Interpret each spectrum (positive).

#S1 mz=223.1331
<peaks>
  <Peak mass="135.081" relInt="100" label="C9H11O+ loss of C4H8O2"/>
  <Peak mass="223.132" relInt="35" label="C13H19O3+ precursor"/>
  <Peak mass="149.024" relInt="33"/>
  <Peak mass="205.122" relInt="23" label="C13H17O2+ loss of H2O"/>
  <Peak mass="205.159" relInt="17"/>
  <Peak mass="163.148" relInt="15"/>
  <Peak mass="107.049" relInt="14" label="C7H7O+"/>
  <Peak mass="99.044" relInt="13" label="C5H7O2+"/>
  <Peak mass="161.133" relInt="13" label="C12H17+ loss of CH2O3"/>
  <Peak mass="147.117" relInt="12" label="C11H15+ loss of C2H4O3"/>
  <Peak mass="107.086" relInt="12" label="C8H11+"/>
  <Peak mass="163.112" relInt="11" label="C11H15O+ loss of C2H4O2"/>
  <Peak mass="187.148" relInt="10"/>
  <Peak mass="105.070" relInt="10" label="C8H9+"/>
  <Peak mass="121.101" relInt="8" label="C9H13+"/>
  <Peak mass="119.086" relInt="8" label="C9H11+"/>
  <Peak mass="165.128" relInt="8" label="C11H17O+ loss of C2H2O2"/>
  <Peak mass="145.101" relInt="7" label="C11H13+ loss of C2H6O3"/>
  <Peak mass="95.086" relInt="7" label="C7H11+"/>
  <Peak mass="123.081" relInt="7" label="C8H11O+"/>
  <Peak mass="159.117" relInt="6" label="C12H15+ loss of CH2O2 + H2O"/>
  <Peak mass="135.116" relInt="6" label="C10H15+ loss of C3H4O3"/>
  <Peak mass="133.101" relInt="6" label="C10H13+ loss of C3H6O3"/>
  <Peak mass="81.070" relInt="6" label="C6H9+"/>
  <Peak mass="93.070" relInt="5" label="C7H9+"/>
  <Peak mass="177.128" relInt="5" label="C12H17O+ loss of CH2O2"/>
  <Peak mass="109.065" relInt="5" label="C7H9O+"/>
  <Peak mass="149.096" relInt="5" label="C10H13O+ loss of C3H6O2"/>
</peaks>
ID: Composition C13H19O3+; not identified further. Possibly formed in the source. Elutes at 8.8 min.

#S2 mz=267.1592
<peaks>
  <Peak mass="135.081" relInt="100" label="C9H11O+"/>
  <Peak mass="89.060" relInt="75"/>
  <Peak mass="133.086" relInt="50"/>
  <Peak mass="267.159" relInt="35" label="C15H23O4+ precursor"/>
  <Peak mass="161.096" relInt="23" label="C11H13O+"/>
  <Peak mass="107.049" relInt="13" label="C7H7O+"/>
  <Peak mass="133.065" relInt="10" label="C9H9O+"/>
  <Peak mass="133.101" relInt="9" label="C10H13+"/>
  <Peak mass="105.070" relInt="6" label="C8H9+"/>
  <Peak mass="109.065" relInt="5" label="C7H9O+"/>
  <Peak mass="169.086" relInt="5" label="C9H13O3+ loss of C6H10O"/>
  <Peak mass="121.065" relInt="5" label="C8H9O+"/>
  <Peak mass="107.086" relInt="4" label="C8H11+"/>
  <Peak mass="249.149" relInt="4" label="C15H21O3+ loss of H2O"/>
  <Peak mass="249.185" relInt="4"/>
  <Peak mass="119.086" relInt="4" label="C9H11+"/>
</peaks>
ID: Composition C15H23O4+; not identified further. Elutes at 8.8 min.

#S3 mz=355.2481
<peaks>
  <Peak mass="281.175" relInt="100" label="C16H25O4+ loss of C4H10O"/>
  <Peak mass="89.060" relInt="78"/>
  <Peak mass="133.086" relInt="76"/>
  <Peak mass="267.159" relInt="59" label="C15H23O4+ loss of C5H12O"/>
  <Peak mass="175.112" relInt="32" label="C12H15O+"/>
  <Peak mass="133.065" relInt="30" label="C9H9O+"/>
  <Peak mass="135.081" relInt="30" label="C9H11O+"/>
  <Peak mass="149.096" relInt="24" label="C10H13O+"/>
  <Peak mass="161.096" relInt="21" label="C11H13O+"/>
  <Peak mass="121.065" relInt="18" label="C8H9O+"/>
  <Peak mass="253.144" relInt="17" label="C14H21O4+"/>
  <Peak mass="219.138" relInt="16"/>
  <Peak mass="107.049" relInt="14" label="C7H7O+"/>
  <Peak mass="147.081" relInt="10" label="C10H11O+"/>
  <Peak mass="105.070" relInt="6" label="C8H9+"/>
  <Peak mass="205.123" relInt="5"/>
  <Peak mass="119.086" relInt="4" label="C9H11+"/>
</peaks>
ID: Ion C20H35O5+, likely [M+H]+ of C20H34O5; structure open. Elutes at 8.8 min.

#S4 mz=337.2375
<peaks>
  <Peak mass="281.175" relInt="100" label="C16H25O4+ loss of C4H8"/>
  <Peak mass="89.060" relInt="77"/>
  <Peak mass="133.086" relInt="61"/>
  <Peak mass="161.096" relInt="40" label="C11H13O+"/>
  <Peak mass="149.096" relInt="37" label="C10H13O+"/>
  <Peak mass="133.065" relInt="35" label="C9H9O+"/>
  <Peak mass="175.112" relInt="35" label="C12H15O+"/>
  <Peak mass="107.049" relInt="19" label="C7H7O+"/>
  <Peak mass="219.138" relInt="14" label="C14H19O2+"/>
  <Peak mass="275.201" relInt="13" label="C18H27O2+ loss of C2H6O2"/>
  <Peak mass="121.065" relInt="12" label="C8H9O+"/>
  <Peak mass="147.081" relInt="11" label="C10H11O+"/>
  <Peak mass="205.122" relInt="8" label="C13H17O2+"/>
  <Peak mass="231.175" relInt="8" label="C16H23O+"/>
  <Peak mass="135.081" relInt="7" label="C9H11O+"/>
  <Peak mass="267.159" relInt="6" label="C15H23O4+ loss of C5H10"/>
  <Peak mass="119.086" relInt="6" label="C9H11+"/>
  <Peak mass="105.070" relInt="6" label="C8H9+"/>
  <Peak mass="253.144" relInt="6" label="C14H21O4+ loss of C6H12"/>
  <Peak mass="147.117" relInt="5" label="C11H15+"/>
  <Peak mass="179.107" relInt="5" label="C11H15O2+"/>
  <Peak mass="337.237" relInt="4" label="C20H33O4+ precursor"/>
</peaks>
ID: Composition C20H33O4+; not identified further. Elutes at 8.8 min.

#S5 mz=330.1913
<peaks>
  <Peak mass="117.055" relInt="100" label="C5H9O3+"/>
  <Peak mass="135.081" relInt="35" label="C9H11O+"/>
  <Peak mass="179.107" relInt="17" label="C11H15O2+"/>
  <Peak mass="87.044" relInt="9" label="C4H7O2+"/>
  <Peak mass="107.086" relInt="6" label="C8H11+"/>
  <Peak mass="149.096" relInt="5" label="C10H13O+"/>
  <Peak mass="313.165" relInt="4" label="C16H25O6+ loss of NH3"/>
</peaks>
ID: Ion C16H28NO6+, likely [M+NH4]+ of C16H24O6; structure open. Elutes at 8.8 min.

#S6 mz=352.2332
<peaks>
  <Peak mass="173.081" relInt="100" label="C8H13O4+"/>
  <Peak mass="129.055" relInt="41" label="C6H9O3+"/>
  <Peak mass="101.060" relInt="33" label="C5H9O2+"/>
  <Peak mass="99.044" relInt="23" label="C5H7O2+"/>
  <Peak mass="189.149" relInt="11" label="C10H21O3+"/>
  <Peak mass="101.096" relInt="7" label="C6H13O+"/>
  <Peak mass="89.060" relInt="4" label="C4H9O2+"/>
</peaks>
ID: Ion C16H34NO7+, likely [M+NH4]+ of C16H30O7; structure open. Elutes at 8.8 min.
Candidates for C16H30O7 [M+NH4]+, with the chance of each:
CCCCOCCOCCOCCOC(=O)CCCC(=O)OC (in silico) 0.18
something else 0.82

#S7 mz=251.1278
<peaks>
  <Peak mass="149.096" relInt="100" label="C10H13O+"/>
  <Peak mass="107.049" relInt="88" label="C7H7O+"/>
  <Peak mass="233.192" relInt="34"/>
  <Peak mass="103.039" relInt="27" label="C4H7O3+"/>
  <Peak mass="155.107" relInt="27" label="C9H15O2+ loss of C5H4O2"/>
  <Peak mass="137.096" relInt="22" label="C9H13O+"/>
  <Peak mass="191.143" relInt="21"/>
  <Peak mass="95.086" relInt="16" label="C7H11+"/>
  <Peak mass="233.155" relInt="15"/>
  <Peak mass="109.101" relInt="14" label="C8H13+"/>
  <Peak mass="119.086" relInt="14" label="C9H11+"/>
  <Peak mass="121.065" relInt="12" label="C8H9O+"/>
  <Peak mass="173.132" relInt="12" label="C13H17+ loss of CH2O4"/>
  <Peak mass="175.148" relInt="12"/>
  <Peak mass="251.127" relInt="11" label="C14H19O4+ precursor"/>
  <Peak mass="161.096" relInt="11" label="C11H13O+ loss of C3H6O3"/>
  <Peak mass="133.065" relInt="11" label="C9H9O+"/>
  <Peak mass="215.179" relInt="11"/>
  <Peak mass="121.101" relInt="10" label="C9H13+"/>
  <Peak mass="133.101" relInt="10" label="C10H13+"/>
  <Peak mass="105.070" relInt="9" label="C8H9+"/>
  <Peak mass="113.096" relInt="8" label="C7H13O+"/>
  <Peak mass="107.086" relInt="8" label="C8H11+"/>
  <Peak mass="205.122" relInt="8" label="C13H17O2+ loss of CH2O2"/>
  <Peak mass="147.117" relInt="8" label="C11H15+"/>
  <Peak mass="219.178" relInt="8"/>
  <Peak mass="191.179" relInt="7"/>
  <Peak mass="159.117" relInt="7" label="C12H15+ loss of C2H4O4"/>
</peaks>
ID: Composition C14H19O4+; not identified further. Elutes at 8.9 min.

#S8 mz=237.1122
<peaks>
  <Peak mass="135.081" relInt="100" label="C9H11O+"/>
  <Peak mass="177.073" relInt="23"/>
  <Peak mass="107.049" relInt="18" label="C7H7O+"/>
  <Peak mass="105.034" relInt="17" label="C7H5O+"/>
  <Peak mass="163.058" relInt="17"/>
  <Peak mass="191.089" relInt="16"/>
  <Peak mass="163.076" relInt="10" label="C10H11O2+ loss of C3H6O2"/>
  <Peak mass="149.042" relInt="9"/>
  <Peak mass="103.039" relInt="8" label="C4H7O3+"/>
  <Peak mass="149.096" relInt="6" label="C10H13O+ loss of C3H4O3"/>
  <Peak mass="151.112" relInt="6" label="C10H15O+ loss of C3H2O3"/>
  <Peak mass="219.174" relInt="6"/>
  <Peak mass="133.101" relInt="5" label="C10H13+"/>
  <Peak mass="159.117" relInt="5" label="C12H15+ loss of CH2O4"/>
  <Peak mass="190.081" relInt="5"/>
  <Peak mass="186.140" relInt="5"/>
  <Peak mass="107.086" relInt="5" label="C8H11+"/>
  <Peak mass="179.143" relInt="5"/>
  <Peak mass="95.049" relInt="5" label="C6H7O+"/>
  <Peak mass="127.112" relInt="4"/>
  <Peak mass="109.101" relInt="4" label="C8H13+"/>
  <Peak mass="121.101" relInt="4" label="C9H13+"/>
  <Peak mass="95.086" relInt="4" label="C7H11+"/>
  <Peak mass="175.148" relInt="4"/>
  <Peak mass="145.101" relInt="4" label="C11H13+ loss of C2H4O4"/>
  <Peak mass="81.070" relInt="4" label="C6H9+"/>
</peaks>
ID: Ion C13H17O4+, likely [M+H]+ of C13H16O4; structure open. Elutes at 8.9 min.
Candidates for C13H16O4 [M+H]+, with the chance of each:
Dihydrogalangal acetate, CCC(OC(C)=O)c1ccc(OC(C)=O)cc1 0.16
something else 0.84

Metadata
Source given for the study: environmental samples
Acquired on: Q Exactive
Study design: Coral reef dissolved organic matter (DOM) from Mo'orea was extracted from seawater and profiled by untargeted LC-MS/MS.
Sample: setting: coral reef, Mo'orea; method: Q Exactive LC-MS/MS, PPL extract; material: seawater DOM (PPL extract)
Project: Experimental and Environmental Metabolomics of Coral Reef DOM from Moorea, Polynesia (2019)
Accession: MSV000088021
